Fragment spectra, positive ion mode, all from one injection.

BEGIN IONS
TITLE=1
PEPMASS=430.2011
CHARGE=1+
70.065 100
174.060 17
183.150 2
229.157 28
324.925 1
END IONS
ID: Ion C19H32N3O6S+, likely [M+H]+ of C19H31N3O6S; structure open. Estimated probability 0.97. Observed at 6.1 min.
Peak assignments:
- 70.065 C4H8N+
- 229.157 C14H19N3+•

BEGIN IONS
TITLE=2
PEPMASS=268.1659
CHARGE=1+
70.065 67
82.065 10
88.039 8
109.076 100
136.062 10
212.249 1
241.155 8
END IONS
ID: Ion C13H22N3O3+, likely [M+H]+ of C13H21N3O3; structure open. Class: Carboxylic acids and derivatives. Estimated probability 0.98. Observed at 6.1 min.
Peak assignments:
- 70.065 C4H8N+
- 82.065 C5H8N+
- 88.039 C3H6NO2+
- 109.076 C6H9N2+
- 241.155 C12H21N2O3+
Possible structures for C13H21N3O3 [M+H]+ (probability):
- 13% CC(C)CC(NC(=O)C1CCCN1CC#N)C(=O)O (in silico)
- 87% none of these

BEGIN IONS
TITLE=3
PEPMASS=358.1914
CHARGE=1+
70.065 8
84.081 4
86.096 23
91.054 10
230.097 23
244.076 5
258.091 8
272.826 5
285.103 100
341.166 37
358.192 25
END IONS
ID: Tentative composition C23H24N3O+. Estimated probability 0.73. Observed at 6.2 min.
Peak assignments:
- 70.065 C4H8N+
- 86.096 C5H12N+
- 91.054 C7H7+
- 230.097 C17H12N+
- 244.076 C17H10NO+
- 258.091 C18H12NO+
- 285.103 C19H13N2O+
- 341.166 C23H21N2O+
- 358.192 C23H24N3O+ (precursor)

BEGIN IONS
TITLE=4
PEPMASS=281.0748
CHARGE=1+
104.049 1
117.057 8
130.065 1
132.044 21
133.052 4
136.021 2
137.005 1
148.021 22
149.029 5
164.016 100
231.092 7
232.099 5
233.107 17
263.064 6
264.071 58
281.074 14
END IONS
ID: Ion C16H13N2OS+, likely [M+H]+ of C16H12N2OS; structure open. Estimated probability 0.97. Observed at 6.2 min.
Peak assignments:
- 132.044 C8H6NO+
- 148.021 C8H6NS+
- 164.016 C8H6NOS+
- 231.092 C16H11N2+
- 233.107 C16H13N2+
- 263.064 C16H11N2S+
- 264.071 C16H12N2S+•
- 281.074 C16H13N2OS+ (precursor)
Possible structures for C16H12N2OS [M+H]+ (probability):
- 34% 3-(1H-indol-3-ylsulfinyl)-1H-indole, O=S(c1c[nH]c2ccccc12)c1c[nH]c2ccccc12
- 10% 2-(1H-indol-2-ylsulfinyl)-1H-indole, O=S(c1cc2ccccc2[nH]1)c1cc2ccccc2[nH]1
- 56% none of these

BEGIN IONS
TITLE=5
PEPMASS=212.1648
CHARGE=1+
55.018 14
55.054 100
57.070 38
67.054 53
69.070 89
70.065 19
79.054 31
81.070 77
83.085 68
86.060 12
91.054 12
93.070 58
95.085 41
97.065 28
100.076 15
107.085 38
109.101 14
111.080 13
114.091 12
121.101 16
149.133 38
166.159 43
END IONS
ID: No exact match. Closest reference: Azacyclotridecan-2-one, O=C1CCCCCCCCCCCN1 ([M+H]+ 198.1852), shifted by +13.9793 (+O -H2). (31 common, 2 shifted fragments) That gives C12H21NO2 ([M+H]+). Likely change: CH2 oxidized to a carbonyl. Treat the relationship as a lead only. Observed at 6.2 min.
Peak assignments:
- 55.018 C3H3O+
- 55.054 C4H7+
- 57.070 C4H9+
- 67.054 C5H7+
- 69.070 C5H9+
- 70.065 C4H8N+
- 79.054 C6H7+
- 81.070 C6H9+
- 83.085 C6H11+
- 86.060 C4H8NO+
- 91.054 C7H7+
- 93.070 C7H9+
- 95.085 C7H11+
- 97.065 C6H9O+
- 100.076 C5H10NO+
- 107.085 C8H11+
- 109.101 C8H13+
- 111.080 C7H11O+
- 114.091 C6H12NO+
- 121.101 C9H13+

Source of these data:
Sample origin: Escherichia coli
Acquired on: Orbitrap ID-X
Preparation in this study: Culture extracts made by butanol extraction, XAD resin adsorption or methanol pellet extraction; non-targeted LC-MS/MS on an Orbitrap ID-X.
Method: Orbitrap ID-X LC-MS/MS
Extract: methanol pellet extraction
Medium: LB
Study: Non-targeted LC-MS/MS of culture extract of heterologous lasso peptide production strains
